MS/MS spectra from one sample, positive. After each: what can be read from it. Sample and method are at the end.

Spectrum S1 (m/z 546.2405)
86.0960 75 (C5H12N+)
110.0742 86
122.0600 64 (C7H8NO+)
129.1015 73
140.0795 78
148.0592 108
157.0977 459 (C7H13N2O2+)
158.1023 92
169.0990 79
173.0904 82
185.0906 417 (C6H11N5O2+•)
186.0957 66
187.1092 589
218.0981 76 (C16H12N+)
231.1044 77
235.0930 398 (C8H15N2O6+)
299.1678 111
314.1369 116
332.1452 999 (C13H22N3O7+)
333.1491 163
413.1858 73
502.2724 94
ID: C22H36N5O11+; most likely C22H35N5O11 as [M+H]+. No structure assigned. Class: Polypeptides. Eluted at 100 s.
Candidates for C22H35N5O11 [M+H]+, with the chance of each: CC(C)C(NC(=O)C(N)CC(=O)O)C(=O)N1CCCC1C(=O)NC(CO)C(=O)NC(CCC(=O)O)C(=O)O (in silico): 0.22; something else: 0.78

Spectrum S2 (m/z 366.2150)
86.0961 215 (C5H12N+)
110.0713 999 (C5H8N3+)
111.0727 95
120.0805 363 (C8H10N+)
121.0829 68
136.0750 88
138.0650 70
156.0769 123 (C6H10N3O2+)
164.1064 160 (C10H14NO+)
166.0614 777 (C7H8N3O2+)
166.0845 140 (C7H10N4O+•)
178.1347 232 (C10H16N3+)
199.1078 67 (C9H15N2O3+)
212.1287 68 (C11H18NO3+)
223.1570 247
230.1395 194
234.1244 323 (C12H16N3O2+)
235.1201 300 (C11H15N4O2+)
251.1511 489 (C12H19N4O2+)
253.1318 99
281.1516 249 (C14H21N2O4+ (C3H7N3 lost))
329.1702 73
ID: C17H28N5O4+; most likely C17H27N5O4 as [M+H]+. No structure assigned. Eluted at 66 s.
Candidates for C17H27N5O4 [M+H]+, with the chance of each: CC(C)CC(N)C(=O)NC(Cc1cnc[nH]1)C(=O)N1CCCC1C(=O)O: 0.47; CCC(C)C(N)C(=O)NC(Cc1cnc[nH]1)C(=O)N1CCCC1C(=O)O: 0.11; something else: 0.42

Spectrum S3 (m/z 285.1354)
82.0499 86
82.0642 57
86.0969 151 (C5H12N+)
93.0443 57 (C5H5N2+)
96.0439 55 (C5H6NO+)
97.0756 57 (C5H9N2+)
110.0716 999 (C5H8N3+)
111.0734 134
116.0709 101 (C5H10NO2+)
120.0809 261 (C8H10N+)
127.0849 56
129.0981 78
166.0614 129 (C7H8N3O2+)
175.1199 74
180.1019 87 (C10H14NO2+)
187.0863 73 (C11H11N2O+ (C4H6N2O lost))
212.1171 394
213.1204 76
257.1374 88
267.1245 57 (C15H15N4O+ (H2O lost))
268.1075 118 (C15H14N3O2+ (NH3 lost))
285.1363 500 (C15H17N4O2+ precursor)
ID: Ion formula C15H17N4O2+; adduct and structure open. Class: Carboxylic acids and derivatives. Eluted at 112 s.
Candidates, with the chance of each: CYCLO(-HIS-PHE), O=C1NC(Cc2cnc[nH]2)C(=O)NC1Cc1ccccc1 as [M+H]+: 0.49; Phe-his, NC(Cc1ccccc1)C(=O)NC(Cc1cnc[nH]1)C(=O)O as [M+H-H2O]+: 0.14; something else: 0.37

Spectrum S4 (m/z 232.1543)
84.0810 86 (C5H10N+)
84.9589 36
85.0285 999 (C4H5O2+)
86.0298 38
86.0958 161 (C5H12N+)
107.0473 87
113.0713 44
116.0709 64 (C5H10NO2+)
117.1001 34
120.0812 66 (C8H10N+)
121.0820 43
126.0572 40
127.0863 35
129.1028 60
136.0800 67
140.0697 81
144.1023 88 (C7H14NO2+ (C4H8O2 lost))
173.0822 159
184.0444 79
188.0831 38
230.0468 45
232.1582 99
ID: Fragments are those of a acylcarnitine. Mass fits CAR 4:0, C11H21NO4, as [M+H]+. Eluted at 91 s.

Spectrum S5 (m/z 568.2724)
127.0862 999 (C6H11N2O+)
128.0889 100
129.1010 128
143.0803 110
147.0765 293 (C5H11N2O3+)
155.0820 747 (C7H11N2O2+)
156.0820 96 (C11H10N+)
167.0816 213 (C8H11N2O2+)
171.0810 228 (C12H11O+)
222.1271 116 (C16H16N+)
227.1039 146
228.0973 135 (C9H14N3O4+)
244.1298 914
250.1159 229 (C7H16N5O5+)
268.1317 129 (C13H14N7+)
301.1504 111
325.1498 150
414.1992 791 (C17H28N5O7+)
415.1984 101
511.2521 532 (C22H35N6O8+ (C2H3NO lost))
512.2496 155 (C21H34N7O8+ (C3H4O lost))
568.2758 803 (C24H38N7O9+ precursor)
ID: C24H38N7O9+; most likely C24H37N7O9 as [M+H]+. No structure assigned. Class: Polypeptides. Eluted at 63 s.
Candidates for C24H37N7O9 [M+H]+, with the chance of each: NCC(=O)N1CCCC1C(=O)N1CC(O)CC1C(=O)NCC(=O)N1CCCC1C(=O)NC(CCC(N)=O)C(=O)O (in silico): 0.11; something else: 0.89

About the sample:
Acquired on: maXis
Preparation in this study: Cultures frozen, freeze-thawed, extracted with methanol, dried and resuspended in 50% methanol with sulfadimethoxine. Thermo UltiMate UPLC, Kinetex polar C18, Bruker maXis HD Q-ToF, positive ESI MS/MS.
Sample: method: polar C18 reverse phase, positive ESI, maXis Q-ToF; time: 72 h anaerobic incubation; run type: medium control; extract: methanol
Dataset: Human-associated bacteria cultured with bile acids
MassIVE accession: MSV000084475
